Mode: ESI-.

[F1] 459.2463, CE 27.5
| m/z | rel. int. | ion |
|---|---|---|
| 61.988 | 25 |  |
| 71.014 | 22 | C3H3O2- |
| 98.025 | 21 | C4H4NO2- |
| 130.087 | 78 | C6H12NO2- |
| 138.092 | 21 | C8H12NO- |
| 166.087 | 25 | C9H12NO2- |
| 181.051 | 25 | C9H9O4- |
| 323.161 | 100 | C16H23N2O5- |
| 441.235 | 64 | C20H33N4O7- (loss of H2O) |
| 459.246 | 43 | C20H35N4O8- precursor |
ID: Composition C20H35N4O8-; not identified further. Likely class: Polypeptides. (p = 1.00).

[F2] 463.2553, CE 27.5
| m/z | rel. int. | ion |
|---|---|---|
| 59.014 | 10 | C2H3O2- |
| 61.988 | 5 |  |
| 71.014 | 9 | C3H3O2- |
| 72.993 | 4 | C2HO3- |
| 73.030 | 4 | C3H5O2- |
| 85.030 | 5 | C4H5O2- |
| 101.024 | 9 | C4H5O3- |
| 257.130 | 5 |  |
| 301.035 | 4 |  |
| 463.255 | 100 | C22H39O10- precursor |
ID: Composition C22H39O10-; not identified further. (p = 0.93).

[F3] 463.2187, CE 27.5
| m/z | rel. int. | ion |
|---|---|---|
| 59.014 | 100 | C2H3O2- |
| 61.988 | 6 |  |
| 71.014 | 7 | C3H3O2- |
| 89.024 | 6 | C3H5O3- |
| 161.046 | 4 | C6H9O5- |
| 179.056 | 6 | C6H11O6- |
| 223.134 | 6 | C13H19O3- |
ID: Composition C21H35O11-; not identified further. Likely class: Prenol lipids. (p = 0.99).

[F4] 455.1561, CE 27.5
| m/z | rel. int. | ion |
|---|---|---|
| 57.035 | 100 | C3H5O- |
| 59.014 | 96 | C2H3O2- |
| 99.045 | 94 | C5H7O2- |
| 101.024 | 16 | C4H5O3- |
| 125.024 | 35 | C6H5O3- |
ID: Ion C21H27O11-, likely [M-H]- of C21H28O11; structure open. Likely class: Saccharolipids. (p = 0.99).

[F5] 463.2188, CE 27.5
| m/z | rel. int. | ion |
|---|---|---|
| 59.014 | 100 | C2H3O2- |
| 61.988 | 15 |  |
| 71.014 | 28 | C3H3O2- |
| 89.024 | 12 | C3H5O3- |
| 101.024 | 18 | C4H5O3- |
| 113.025 | 18 | C5H5O3- |
| 161.046 | 27 | C6H9O5- |
| 161.097 | 26 | C11H13O- |
| 179.108 | 30 | C11H15O2- |
| 223.134 | 44 | C13H19O3- |
ID: Composition C21H35O11-; not identified further. (p = 1.00).

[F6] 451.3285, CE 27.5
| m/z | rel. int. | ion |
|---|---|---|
| 81.035 | 9 | C5H5O- |
| 83.050 | 25 | C5H7O- |
| 125.072 | 3 | C6H9N2O- |
| 207.150 | 4 | C12H19N2O- |
| 224.177 | 5 | C12H22N3O- |
| 225.161 | 12 | C12H21N2O2- |
| 242.188 | 2 | C12H24N3O2- |
| 333.230 | 5 | C18H29N4O2- |
| 433.318 | 6 | C24H41N4O3- (loss of H2O) |
| 451.329 | 100 | C24H43N4O4- precursor |
ID: Composition C24H43N4O4-; not identified further. Likely class: Lactams. (p = 0.98).

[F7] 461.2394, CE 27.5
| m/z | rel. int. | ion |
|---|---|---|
| 59.014 | 100 | C2H3O2- |
| 71.014 | 18 | C3H3O2- |
| 89.024 | 28 | C3H5O3- |
| 101.024 | 10 | C4H5O3- |
| 113.024 | 9 | C5H5O3- |
| 119.035 | 10 | C4H7O4- |
| 137.025 | 8 | C7H5O3- |
| 179.056 | 5 | C6H11O6- |
| 285.040 | 4 |  |
ID: Composition C22H37O10-; not identified further. (p = 0.97).

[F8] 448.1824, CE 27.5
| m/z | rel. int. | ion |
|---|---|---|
| 59.014 | 9 | C2H3O2- |
| 61.988 | 100 |  |
ID: Precursor ion composition C19H30NO11-; no structure assigned.

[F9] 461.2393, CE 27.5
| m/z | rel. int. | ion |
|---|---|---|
| 57.034 | 12 | C3H5O- |
| 59.014 | 75 | C2H3O2- |
| 71.014 | 27 | C3H3O2- |
| 73.029 | 29 | C3H5O2- |
| 83.014 | 8 | C4H3O2- |
| 101.024 | 21 | C4H5O3- |
| 239.165 | 100 | C14H23O3- |
| 240.169 | 9 |  |
| 419.229 | 10 | C20H35O9- (loss of C2H2O) |
| 461.239 | 29 | C22H37O10- precursor |
ID: Composition C22H37O10-; not identified further. (p = 0.97).

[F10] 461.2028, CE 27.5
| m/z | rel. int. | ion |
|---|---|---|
| 59.014 | 31 | C2H3O2- |
| 71.014 | 12 | C3H3O2- |
| 72.993 | 10 | C2HO3- |
| 73.029 | 15 | C3H5O2- |
| 137.097 | 100 | C9H13O- |
| 179.108 | 26 | C11H15O2- |
| 181.087 | 20 | C10H13O3- |
| 203.108 | 14 | C13H15O2- |
| 221.118 | 39 | C13H17O3- |
| 239.129 | 17 | C13H19O4- |
ID: Composition C21H33O11-; not identified further. (p = 0.98).

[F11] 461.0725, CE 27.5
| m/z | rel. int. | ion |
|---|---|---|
| 59.014 | 5 | C2H3O2- |
| 71.014 | 5 | C3H3O2- |
| 85.030 | 9 | C4H5O2- |
| 113.025 | 16 | C5H5O3- |
| 175.025 | 4 | C6H7O6- |
| 285.040 | 100 | C15H9O6- |
| 286.044 | 9 |  |
ID: C21H18O12, seen as [M-H]-. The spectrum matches Kaempferol 3-glucuronide, O=C(O)C1OC(Oc2c(-c3ccc(O)cc3)oc3cc(O)cc(O)c3c2=O)C(O)C(O)C1O (MSI level 2). Ambiguous: Scutellarein-7-glucuronide (O=C(O)C1OC(Oc2cc3oc(-c4ccc(O)cc4)cc(=O)c3c(O)c2O)C(O)C(O)C1O) fits too. Belongs to Phenylpropanoids and polyketides > Flavonoids.

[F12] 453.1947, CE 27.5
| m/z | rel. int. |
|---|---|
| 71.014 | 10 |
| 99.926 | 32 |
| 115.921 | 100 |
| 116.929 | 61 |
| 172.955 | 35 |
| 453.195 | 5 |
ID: Not annotated.

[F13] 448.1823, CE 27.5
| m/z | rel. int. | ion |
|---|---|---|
| 59.014 | 18 | C2H3O2- |
| 61.988 | 100 |  |
| 71.014 | 5 | C3H3O2- |
| 388.206 | 19 |  |
ID: The ion is best explained as C19H30NO11-.

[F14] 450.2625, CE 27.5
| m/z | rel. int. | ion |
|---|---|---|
| 78.959 | 5 | O3P- |
| 253.217 | 100 | C16H29O2- |
| 254.221 | 10 |  |
| 450.263 | 7 | C21H41NO7P- precursor |
ID: [M-H]- of LPE 16:1, C21H42NO7P (rule-based lipid annotation).

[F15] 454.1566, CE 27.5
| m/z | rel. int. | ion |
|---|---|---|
| 59.014 | 14 | C2H3O2- |
| 61.988 | 100 |  |
| 71.014 | 12 | C3H3O2- |
| 89.024 | 12 | C3H5O3- |
| 101.024 | 10 | C4H5O3- |
| 113.024 | 5 | C5H5O3- |
| 373.151 | 4 |  |
| 391.161 | 37 |  |
ID: The ion is best explained as C17H28NO13-.

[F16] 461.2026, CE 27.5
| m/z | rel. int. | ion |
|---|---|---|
| 59.014 | 100 | C2H3O2- |
| 71.014 | 70 | C3H3O2- |
| 85.029 | 21 | C4H5O2- |
| 89.024 | 79 | C3H5O3- |
| 101.024 | 45 | C4H5O3- |
| 113.024 | 35 | C5H5O3- |
| 119.035 | 33 | C4H7O4- |
| 179.056 | 40 | C6H11O6- |
| 221.066 | 23 | C8H13O7- |
| 299.113 | 22 | C14H19O7- |
ID: Composition C21H33O11-; not identified further. (p = 1.00).

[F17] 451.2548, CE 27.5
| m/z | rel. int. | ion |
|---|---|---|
| 59.014 | 100 | C2H3O2- |
| 61.988 | 26 |  |
| 71.014 | 19 | C3H3O2- |
| 85.030 | 10 | C4H5O2- |
| 101.024 | 18 | C4H5O3- |
| 113.024 | 9 | C5H5O3- |
| 143.046 | 5 |  |
| 161.046 | 9 | C6H9O5- |
| 306.076 | 12 |  |
| 391.233 | 41 | C19H35O8- (loss of C2H4O2) |
ID: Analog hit: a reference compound | CC(O)CCC1C(COC2OC(CO)C(O)C(O)C2O)CC(O)CC1(C)C | [M+HCOO]- | delta +14.0157 | +CH2. So [M+HCOO]- of C20H38O8. Likely change: one more CH2 (methylated form or homolog). Treat the relationship as a lead only.

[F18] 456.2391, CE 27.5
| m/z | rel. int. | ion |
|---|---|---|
| 68.998 | 19 | C3HO2- |
| 73.012 | 6 |  |
| 96.993 | 10 | C4HO3- |
| 99.009 | 4 | C4H3O3- |
| 104.984 | 4 | C2HO5- |
| 109.017 | 11 | C5H3NO2-• |
| 190.051 | 3 | C10H8NO3- |
| 250.072 | 9 | C12H12NO5- |
| 396.218 | 14 | C24H30NO4- (loss of C2H4O2) |
| 456.239 | 100 | C26H34NO6- precursor |
ID: Precursor ion composition C26H34NO6-; no structure assigned.

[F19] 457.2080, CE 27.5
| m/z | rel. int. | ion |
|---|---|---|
| 59.014 | 100 | C2H3O2- |
| 71.014 | 10 | C3H3O2- |
| 73.030 | 6 | C3H5O2- |
| 89.024 | 6 | C3H5O3- |
| 101.024 | 8 | C4H5O3- |
| 415.198 | 4 | C20H31O9- (loss of C2H2O) |
ID: Composition C22H33O10-; not identified further. (p = 0.99).
Possible structures for C21H32O8 [M+HCOO]- (probability): CC(=O)OCC1OC(OC(C)C=CC2C(C)=CC(=O)CC2(C)C)C(O)C(O)C1O: 0.43; CC(=O)OC1C(OC(C)C=CC2C(C)=CC(=O)CC2(C)C)OC(CO)C(O)C1O (in silico): 0.03; none of these: 0.54

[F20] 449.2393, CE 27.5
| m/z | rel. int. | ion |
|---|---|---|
| 59.014 | 11 | C2H3O2- |
| 89.024 | 4 | C3H5O3- |
| 101.024 | 5 | C4H5O3- |
| 183.139 | 13 | C11H19O2- |
| 195.139 | 12 | C12H19O2- |
| 213.150 | 100 | C12H21O3- |
| 214.153 | 8 |  |
| 253.093 | 19 | C9H17O8- |
ID: Composition C21H37O10-; not identified further. Likely class: Glycerolipids. (p = 0.93).

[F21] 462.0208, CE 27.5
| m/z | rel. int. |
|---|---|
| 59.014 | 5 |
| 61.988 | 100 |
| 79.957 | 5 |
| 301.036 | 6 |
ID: No annotation.

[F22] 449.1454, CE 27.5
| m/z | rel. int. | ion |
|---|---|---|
| 59.014 | 19 | C2H3O2- |
| 61.988 | 10 |  |
| 73.012 | 6 |  |
| 104.984 | 16 | C2HO5- |
| 108.022 | 44 | C6H4O2-• |
| 115.040 | 6 | C5H7O3- |
| 123.045 | 73 | C7H7O2- |
| 167.035 | 100 | C8H7O4- |
| 168.038 | 5 |  |
| 287.139 | 4 |  |
ID: Ion C22H25O10-, likely [M-H]- of C22H26O10; structure open. (p = 0.97).

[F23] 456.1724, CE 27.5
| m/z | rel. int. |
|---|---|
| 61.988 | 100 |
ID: The ion is best explained as C17H30NO13-.

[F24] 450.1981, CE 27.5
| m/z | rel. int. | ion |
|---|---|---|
| 59.014 | 7 | C2H3O2- |
| 61.988 | 100 |  |
ID: Precursor ion composition C19H32NO11-; no structure assigned.

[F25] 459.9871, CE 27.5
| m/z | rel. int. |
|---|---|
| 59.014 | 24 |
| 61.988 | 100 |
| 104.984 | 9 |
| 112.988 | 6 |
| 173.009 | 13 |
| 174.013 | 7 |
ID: Unassigned.

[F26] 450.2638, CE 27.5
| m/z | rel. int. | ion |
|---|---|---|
| 61.988 | 4 |  |
| 78.959 | 18 | O3P- |
| 196.037 | 9 | C5H11NO5P- |
| 253.217 | 100 | C16H29O2- |
| 254.221 | 11 |  |
| 391.180 | 4 |  |
| 450.263 | 24 | C21H41NO7P- precursor |
ID: Level 3: LPE 16:1 | C21H42NO7P | [M-H]-.

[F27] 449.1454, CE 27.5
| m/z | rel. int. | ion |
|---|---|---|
| 59.014 | 37 | C2H3O2- |
| 61.988 | 24 |  |
| 71.014 | 9 | C3H3O2- |
| 89.024 | 12 | C3H5O3- |
| 101.025 | 6 | C4H5O3- |
| 108.022 | 45 | C6H4O2-• |
| 119.035 | 5 | C4H7O4- |
| 123.045 | 81 | C7H7O2- |
| 167.035 | 100 | C8H7O4- |
| 389.218 | 9 |  |
ID: Composition C22H25O10-; not identified further. (p = 1.00).

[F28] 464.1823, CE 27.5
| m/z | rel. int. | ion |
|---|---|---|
| 122.063 | 7 |  |
| 251.120 | 6 | C16H15N2O- |
| 253.135 | 34 | C16H17N2O- |
| 346.156 | 7 | C21H20N3O2- |
| 348.172 | 30 | C21H22N3O2- |
| 360.173 | 8 | C22H22N3O2- |
| 376.203 | 24 | C23H26N3O2- (loss of C2O4) |
| 420.193 | 100 | C24H26N3O4- (loss of CO2) |
| 421.196 | 16 |  |
| 464.182 | 37 | C25H26N3O6- precursor |
ID: Ion C25H26N3O6-, likely [M-H]- of C25H27N3O6; structure open. Likely class: Tetrapyrroles and derivatives. (p = 0.96).
Possible structures for C25H27N3O6 [M-H]- (probability): Uroerythrin, C=CC1=C(C)C(=O)N=C1C=c1[nH]c(=Cc2[nH]c(O)c(C)c2CCC(=O)O)c(CCC(=O)O)c1C: 0.43; C=CC1=C(C)C(C=c2[nH]c(=Cc3[nH]c(O)c(C)c3CCC(=O)O)c(CCC(=O)O)c2C)=NC1=O: 0.23; none of these: 0.34

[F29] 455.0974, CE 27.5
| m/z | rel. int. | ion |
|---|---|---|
| 78.959 | 82 | O3P- metaphosphate |
| 96.970 | 100 | H2O4P- dihydrogen phosphate |
| 199.001 | 11 | C4H8O7P- (piece *C(O)C(O)C(O)COP(=O)(O)O) |
| 212.083 | 5 | C12H10N3O- |
| 213.017 | 10 | C5H10O7P- (piece *CC(O)C(O)C(O)COP(=O)(O)O) |
| 241.073 | 4 |  |
| 255.089 | 5 |  |
| 455.097 | 23 | C17H20N4O9P- precursor |
ID: Neutral formula C17H21N4O9P ([M-H]-); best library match flavin mononucleotide, SMILES OC(Cn1c2nc(=O)[nH]c(=O)c-2nc2cc(C)c(C)cc21)C(O)C(O)COP(=O)(O)O. (Nucleosides, nucleotides, and analogues > Flavin nucleotides).

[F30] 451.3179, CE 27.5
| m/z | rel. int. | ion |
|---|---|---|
| 59.014 | 100 | C2H3O2- |
| 81.035 | 4 | C5H5O- |
| 83.050 | 13 | C5H7O- |
| 391.297 | 38 | C23H39N2O3- (loss of C2H4O2) |
| 392.301 | 7 |  |
ID: Level 4: C25H43N2O5-.

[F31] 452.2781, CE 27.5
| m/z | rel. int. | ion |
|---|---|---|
| 78.959 | 6 | O3P- |
| 255.233 | 100 | C16H31O2- |
| 256.236 | 9 |  |
| 452.278 | 9 | C21H43NO7P- precursor |
ID: lysophosphatidylethanolamine; LPE 16:0; C21H44NO7P; [M-H]-.

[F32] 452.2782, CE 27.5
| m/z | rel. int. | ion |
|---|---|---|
| 78.959 | 18 | O3P- |
| 140.012 | 5 | C2H7NO4P- |
| 196.038 | 9 | C5H11NO5P- |
| 255.233 | 100 | C16H31O2- |
| 256.237 | 9 |  |
| 452.278 | 23 | C21H43NO7P- precursor |
ID: Lipid: LPE 16:0 (C21H44NO7P, [M-H]-). The spectrum gives chain length, not branching or attachment site.

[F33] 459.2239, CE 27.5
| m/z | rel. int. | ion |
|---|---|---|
| 59.014 | 100 | C2H3O2- |
| 61.988 | 5 |  |
| 71.014 | 17 | C3H3O2- |
| 85.030 | 4 | C4H5O2- |
| 89.024 | 23 | C3H5O3- |
| 101.025 | 8 | C4H5O3- |
| 113.025 | 9 | C5H5O3- |
| 119.035 | 8 | C4H7O4- |
| 399.202 | 5 | C20H31O8- (loss of C2H4O2) |
ID: Composition C22H35O10-; not identified further. (p = 1.00).

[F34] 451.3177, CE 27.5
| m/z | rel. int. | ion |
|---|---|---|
| 59.014 | 100 | C2H3O2- |
| 81.034 | 4 | C5H5O- |
| 83.050 | 14 | C5H7O- |
| 391.297 | 42 | C23H39N2O3- (loss of C2H4O2) |
| 392.300 | 6 |  |
ID: Formula only (level 4): ion C25H43N2O5-; adduct uncertain.

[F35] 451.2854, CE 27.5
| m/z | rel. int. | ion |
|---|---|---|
| 57.035 | 96 | C3H5O- |
| 83.050 | 18 | C5H7O- |
| 109.066 | 39 | C7H9O- |
| 123.082 | 24 | C8H11O- |
| 189.128 | 20 | C13H17O- |
| 255.175 | 35 | C18H23O- |
| 281.191 | 100 | C20H25O- |
| 375.232 | 16 |  |
| 393.244 | 36 | C26H33O3- (loss of C3H6O) |
| 451.285 | 14 | C29H39O4- precursor |
ID: Ion C29H39O4-, likely [M-H]- of C29H40O4; structure open. (p = 0.95).

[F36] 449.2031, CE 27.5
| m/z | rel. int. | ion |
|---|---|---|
| 59.014 | 66 | C2H3O2- |
| 61.988 | 20 |  |
| 135.045 | 11 | C8H7O2- |
| 151.004 | 12 |  |
| 227.129 | 28 | C12H19O4- |
| 269.139 | 21 | C14H21O5- |
| 287.057 | 15 |  |
| 287.150 | 100 | C14H23O6- |
| 288.154 | 9 |  |
| 449.202 | 12 | C20H33O11- precursor |
ID: Composition C20H33O11-; not identified further. (p = 0.99).

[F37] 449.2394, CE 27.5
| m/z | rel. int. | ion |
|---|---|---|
| 59.014 | 100 | C2H3O2- |
| 61.988 | 40 |  |
| 71.014 | 21 | C3H3O2- |
| 89.024 | 32 | C3H5O3- |
| 101.024 | 12 | C4H5O3- |
| 113.024 | 11 | C5H5O3- |
| 119.035 | 15 | C4H7O4- |
| 161.046 | 5 | C6H9O5- |
| 179.056 | 12 | C6H11O6- |
| 389.218 | 20 | C19H33O8- (loss of C2H4O2) |
ID: Composition C21H37O10-; not identified further. (p = 1.00).

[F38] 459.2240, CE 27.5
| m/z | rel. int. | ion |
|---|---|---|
| 59.014 | 100 | C2H3O2- |
| 61.988 | 11 |  |
| 71.014 | 51 | C3H3O2- |
| 89.024 | 5 | C3H5O3- |
| 101.024 | 9 | C4H5O3- |
| 128.035 | 4 |  |
| 223.134 | 5 | C13H19O3- |
| 241.145 | 7 | C13H21O4- |
| 385.186 | 9 |  |
| 459.222 | 4 | C22H35O10- precursor |
ID: Composition C22H35O10-; not identified further. (p = 1.00).

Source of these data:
Organism listed for the study: Allium macrostemon
Instrument: Q Exactive
Data set: Reference metabolome of Allium macrostemon, several tissues, redundant spectra removed
